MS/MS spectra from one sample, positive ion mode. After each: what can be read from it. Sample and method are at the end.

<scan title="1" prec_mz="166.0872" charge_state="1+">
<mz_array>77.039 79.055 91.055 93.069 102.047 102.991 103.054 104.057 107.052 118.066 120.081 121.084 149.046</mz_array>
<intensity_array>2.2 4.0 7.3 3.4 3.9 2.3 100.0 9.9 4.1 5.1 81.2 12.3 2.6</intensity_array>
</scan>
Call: Fragment formulas: 120.081 C8H10N+, 103.054 C8H7+, 91.055 C7H7+, 79.055 C6H7+. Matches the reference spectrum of Phenylalanine. Formula C9H11NO2, ion [M+H]+, structure NC(Cc1ccccc1)C(=O)O. Compound class: Carboxylic acids and derivatives. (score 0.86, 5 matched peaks). Elutes at 35 s.

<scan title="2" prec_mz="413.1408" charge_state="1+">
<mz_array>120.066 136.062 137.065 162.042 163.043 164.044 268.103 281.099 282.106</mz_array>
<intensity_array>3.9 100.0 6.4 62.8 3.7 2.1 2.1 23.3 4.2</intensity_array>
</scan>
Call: Peaks explained: 282.106 C7H16N5O7+, 162.042 C6H4N5O+, 120.066 C4H10NO3+. N6-Threonylcarbamoyladenosine, C15H20N6O8, [M+H]+, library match (level 2). SMILES C(O)C1OC(n2cnc3c(NC(=O)NC(C(=O)O)C(C)O)ncnc32)C(O)C1O. Class: Nucleosides, nucleotides, and analogues / Purine nucleosides. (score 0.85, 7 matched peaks). Elutes at 152 s.

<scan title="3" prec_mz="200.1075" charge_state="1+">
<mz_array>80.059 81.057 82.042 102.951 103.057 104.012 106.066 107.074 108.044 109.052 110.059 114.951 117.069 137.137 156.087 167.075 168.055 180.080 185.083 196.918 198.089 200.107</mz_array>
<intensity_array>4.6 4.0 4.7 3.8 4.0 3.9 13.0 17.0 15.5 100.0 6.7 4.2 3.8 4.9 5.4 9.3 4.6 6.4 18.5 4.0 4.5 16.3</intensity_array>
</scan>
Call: Likely formula C13H13NO ([M+H]+, ion C13H14NO+). (p = 0.94). Elutes at 321 s.

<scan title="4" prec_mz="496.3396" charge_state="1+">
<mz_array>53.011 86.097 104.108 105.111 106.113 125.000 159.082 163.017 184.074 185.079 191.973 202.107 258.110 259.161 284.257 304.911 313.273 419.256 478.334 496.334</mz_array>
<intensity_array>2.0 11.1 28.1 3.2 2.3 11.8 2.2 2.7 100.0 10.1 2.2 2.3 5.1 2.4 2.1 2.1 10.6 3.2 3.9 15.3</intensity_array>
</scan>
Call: Main product ions: 125.000 C2H6O4P+, 104.108 C5H14NO+. lysophosphatidylcholine; LPC 16:0; C24H50NO7P; [M+H]+. Elutes at 397 s.

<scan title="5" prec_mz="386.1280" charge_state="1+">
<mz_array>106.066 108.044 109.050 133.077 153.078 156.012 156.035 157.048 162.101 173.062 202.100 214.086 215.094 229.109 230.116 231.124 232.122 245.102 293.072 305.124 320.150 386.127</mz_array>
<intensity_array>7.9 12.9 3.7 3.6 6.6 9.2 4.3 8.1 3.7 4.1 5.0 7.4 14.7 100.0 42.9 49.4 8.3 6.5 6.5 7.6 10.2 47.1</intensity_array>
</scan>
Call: Peaks explained: 320.150 C18H18N5O+, 231.124 C12H15N4O+, 229.109 C12H13N4O+, 215.094 C11H11N4O+, 156.012 C6H6NO2S+, 108.044 C6H6NO+. Likely formula C18H19N5O3S ([M+H]+, ion C18H20N5O3S+). Class: Benzene and substituted derivatives. (p = 0.95). Elutes at 336 s.
Structure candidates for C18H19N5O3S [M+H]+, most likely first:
- Nc1ccc(S(=O)(=O)Nc2nc3ccccc3nc2N2CCOCC2)cc1: 0.11
- none of these: 0.89

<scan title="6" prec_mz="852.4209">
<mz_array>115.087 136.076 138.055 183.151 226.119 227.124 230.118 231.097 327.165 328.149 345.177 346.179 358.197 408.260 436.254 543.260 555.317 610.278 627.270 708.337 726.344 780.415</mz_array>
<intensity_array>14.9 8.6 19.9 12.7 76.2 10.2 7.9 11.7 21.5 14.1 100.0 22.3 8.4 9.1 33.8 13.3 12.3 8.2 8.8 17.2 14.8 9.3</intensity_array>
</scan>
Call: No annotation. Elutes at 216 s.

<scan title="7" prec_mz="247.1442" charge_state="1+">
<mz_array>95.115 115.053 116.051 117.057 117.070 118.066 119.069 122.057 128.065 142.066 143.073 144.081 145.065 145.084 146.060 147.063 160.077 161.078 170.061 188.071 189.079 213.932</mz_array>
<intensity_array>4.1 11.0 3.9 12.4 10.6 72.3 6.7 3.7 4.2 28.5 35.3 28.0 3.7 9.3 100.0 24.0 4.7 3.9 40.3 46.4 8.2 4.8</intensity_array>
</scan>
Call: Fragment formulas: 188.071 C11H10NO2+, 146.060 C9H8NO+, 118.066 C8H8N+. Ion formula C14H19N2O2+; adduct and structure open. Class: Carboxylic acids and derivatives. (p = 1.00). Elutes at 104 s.

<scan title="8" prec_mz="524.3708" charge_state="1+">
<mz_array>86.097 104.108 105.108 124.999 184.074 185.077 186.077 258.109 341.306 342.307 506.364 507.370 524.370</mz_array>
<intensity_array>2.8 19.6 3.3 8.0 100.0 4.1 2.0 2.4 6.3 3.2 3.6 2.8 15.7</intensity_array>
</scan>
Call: Main product ions: 341.306 C21H41O3+, 124.999 C2H6O4P+, 104.108 C5H14NO+. lysophosphatidylcholine; LPC 18:0; C26H54NO7P; [M+H]+. Elutes at 434 s.

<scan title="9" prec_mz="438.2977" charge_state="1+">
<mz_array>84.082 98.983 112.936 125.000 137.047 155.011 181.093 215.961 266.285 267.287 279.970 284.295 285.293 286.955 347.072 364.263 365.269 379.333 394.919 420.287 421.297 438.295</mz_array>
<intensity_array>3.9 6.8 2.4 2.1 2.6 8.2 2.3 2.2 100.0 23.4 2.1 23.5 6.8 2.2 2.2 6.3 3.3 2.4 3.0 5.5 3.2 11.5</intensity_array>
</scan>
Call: Losses: C3H6O2 (methyl acetate or propionic acid) to 364.263. C21H44NO6P, [M+H]+: LPE O-16:1 or an isomer (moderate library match). Double-bond position and branching are not determined. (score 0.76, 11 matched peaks). Elutes at 402 s.

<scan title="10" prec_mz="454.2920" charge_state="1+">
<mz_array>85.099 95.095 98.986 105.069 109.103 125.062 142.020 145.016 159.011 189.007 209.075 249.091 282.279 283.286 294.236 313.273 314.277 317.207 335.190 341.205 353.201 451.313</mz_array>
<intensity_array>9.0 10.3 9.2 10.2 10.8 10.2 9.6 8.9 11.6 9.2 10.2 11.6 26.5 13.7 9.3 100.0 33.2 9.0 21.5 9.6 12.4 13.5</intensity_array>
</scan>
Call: Main product ions: 313.273 C19H37O3+, 282.279 C18H36NO+, 109.103 C8H13+. LPE 16:0, C21H44NO7P, [M+H]+; lysophosphatidylethanolamine by its class-specific fragments. Elutes at 393 s.

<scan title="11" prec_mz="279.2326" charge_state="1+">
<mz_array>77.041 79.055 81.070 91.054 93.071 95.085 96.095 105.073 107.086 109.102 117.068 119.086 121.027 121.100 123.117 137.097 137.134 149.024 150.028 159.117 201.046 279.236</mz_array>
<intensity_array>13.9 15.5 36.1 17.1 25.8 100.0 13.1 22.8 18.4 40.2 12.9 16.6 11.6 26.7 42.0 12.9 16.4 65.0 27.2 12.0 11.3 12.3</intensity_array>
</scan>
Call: Assigned ions: 123.117 C9H15+, 109.102 C8H13+, 95.085 C7H11+, 81.070 C6H9+. Ion formula C18H31O2+; adduct and structure open. (p = 0.98). Elutes at 471 s.

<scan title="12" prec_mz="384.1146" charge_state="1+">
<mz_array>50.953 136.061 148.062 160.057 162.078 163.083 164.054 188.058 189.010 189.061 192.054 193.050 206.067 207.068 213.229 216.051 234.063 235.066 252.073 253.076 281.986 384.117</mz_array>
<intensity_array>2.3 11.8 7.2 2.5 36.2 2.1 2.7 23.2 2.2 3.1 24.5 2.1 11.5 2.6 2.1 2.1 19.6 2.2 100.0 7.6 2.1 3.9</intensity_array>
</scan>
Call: [M+H]+, C14H17N5O8, O=C(O)CC(Nc1ncnc2c1ncn2C1OC(CO)C(O)C1O)C(=O)O, S-N6-succinyladenosine [level 2]. Belongs to Purine nucleosides. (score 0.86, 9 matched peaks). Elutes at 55 s.

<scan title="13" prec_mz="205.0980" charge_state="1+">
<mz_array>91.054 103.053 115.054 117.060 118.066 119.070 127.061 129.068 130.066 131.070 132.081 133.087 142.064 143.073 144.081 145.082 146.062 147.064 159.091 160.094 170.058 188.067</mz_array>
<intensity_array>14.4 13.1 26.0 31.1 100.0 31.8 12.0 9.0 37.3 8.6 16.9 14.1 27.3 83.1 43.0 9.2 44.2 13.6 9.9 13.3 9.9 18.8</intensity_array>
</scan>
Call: Fragments: 146.062 C9H8NO+, 144.081 C10H10N+, 130.066 C9H8N+, 118.066 C8H8N+. Formula C11H12N2O2, ion [M+H]+. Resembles Tryptophan (NC(Cc1c[nH]c2ccccc12)C(=O)O) but not peak for peak; possibly an isomer. (Indoles and derivatives). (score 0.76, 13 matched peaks). Elutes at 73 s.

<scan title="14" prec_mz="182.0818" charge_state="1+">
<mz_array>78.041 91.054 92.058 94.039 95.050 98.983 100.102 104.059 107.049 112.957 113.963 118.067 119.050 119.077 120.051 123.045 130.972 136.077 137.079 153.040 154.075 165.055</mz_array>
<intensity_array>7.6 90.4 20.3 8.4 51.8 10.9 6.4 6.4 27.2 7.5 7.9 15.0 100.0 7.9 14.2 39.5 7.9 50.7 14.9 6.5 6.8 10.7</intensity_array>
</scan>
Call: C9H11NO3, [M+H]+: Tyrosine or an isomer (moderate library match). NC(Cc1ccc(O)cc1)C(=O)O. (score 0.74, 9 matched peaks). Elutes at 25 s.

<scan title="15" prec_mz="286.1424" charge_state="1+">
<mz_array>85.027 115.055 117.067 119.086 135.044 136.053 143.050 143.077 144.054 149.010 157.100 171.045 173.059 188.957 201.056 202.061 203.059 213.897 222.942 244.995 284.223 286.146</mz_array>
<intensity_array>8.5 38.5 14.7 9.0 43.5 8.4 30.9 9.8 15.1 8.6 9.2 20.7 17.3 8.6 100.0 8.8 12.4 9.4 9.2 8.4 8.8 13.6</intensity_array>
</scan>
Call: Fragment formulas: 201.056 C12H9O3+, 173.059 C11H9O2+, 171.045 C11H7O2+, 143.050 C10H7O+, 135.044 C8H7O2+, 115.055 C9H7+. Ion formula C17H20NO3+; adduct and structure open. Class: Benzodioxoles. (p = 0.98). Elutes at 344 s.

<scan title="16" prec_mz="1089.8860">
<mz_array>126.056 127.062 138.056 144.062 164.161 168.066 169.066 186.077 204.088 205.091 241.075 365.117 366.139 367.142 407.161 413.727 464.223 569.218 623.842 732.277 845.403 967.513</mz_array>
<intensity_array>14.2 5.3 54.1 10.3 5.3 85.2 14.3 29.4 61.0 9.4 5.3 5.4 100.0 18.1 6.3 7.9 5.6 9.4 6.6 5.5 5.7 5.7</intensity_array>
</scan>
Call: Not annotated. Elutes at 209 s.

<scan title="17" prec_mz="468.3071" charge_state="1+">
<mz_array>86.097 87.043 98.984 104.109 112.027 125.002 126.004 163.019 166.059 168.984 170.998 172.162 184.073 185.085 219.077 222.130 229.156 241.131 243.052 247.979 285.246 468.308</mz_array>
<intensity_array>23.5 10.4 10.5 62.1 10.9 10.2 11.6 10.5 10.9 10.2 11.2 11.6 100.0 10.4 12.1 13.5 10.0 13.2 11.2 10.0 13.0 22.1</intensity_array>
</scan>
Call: Fragment formulas: 222.130 C16H16N+, 219.077 C9H16O4P+, 184.073 C5H15NO4P+, 104.109 C5H14NO+, 98.984 H4O4P+, 86.097 C5H12N+. Fragments are those of a lysophosphatidylcholine. Mass fits LPC 14:0, C22H46NO7P, as [M+H]+. Elutes at 361 s.

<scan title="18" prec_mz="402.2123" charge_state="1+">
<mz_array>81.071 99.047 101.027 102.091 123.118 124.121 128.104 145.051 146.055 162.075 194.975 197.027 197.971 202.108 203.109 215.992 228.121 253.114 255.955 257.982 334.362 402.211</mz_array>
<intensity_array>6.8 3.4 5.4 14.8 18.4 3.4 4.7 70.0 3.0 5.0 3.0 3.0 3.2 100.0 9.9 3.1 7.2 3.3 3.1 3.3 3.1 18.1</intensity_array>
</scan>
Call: Assigned ions: 202.108 C9H16NO4+, 145.051 C6H9O4+, 123.118 C9H15+. Likely formula C19H31NO8 ([M+H]+, ion C19H32NO8+). Class: Carboxylic acids and derivatives. (p = 0.95). Elutes at 154 s.
Structure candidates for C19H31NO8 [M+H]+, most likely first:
- CC1(C)CC(OC(=O)CCC(=O)O)CC(C)(C)N1CCOC(=O)CCC(=O)O (in silico): 0.22
- none of these: 0.78

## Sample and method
Organism or sample type: Homo sapiens
Instrument: maXis
Study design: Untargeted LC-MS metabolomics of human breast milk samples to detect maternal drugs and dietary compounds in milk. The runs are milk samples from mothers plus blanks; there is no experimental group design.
Sample metadata: method: RPLC positive mode, maXis impact HD; material: breast milk
Dataset: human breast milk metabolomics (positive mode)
Tags: breast milk, prenatal, drugs
Repository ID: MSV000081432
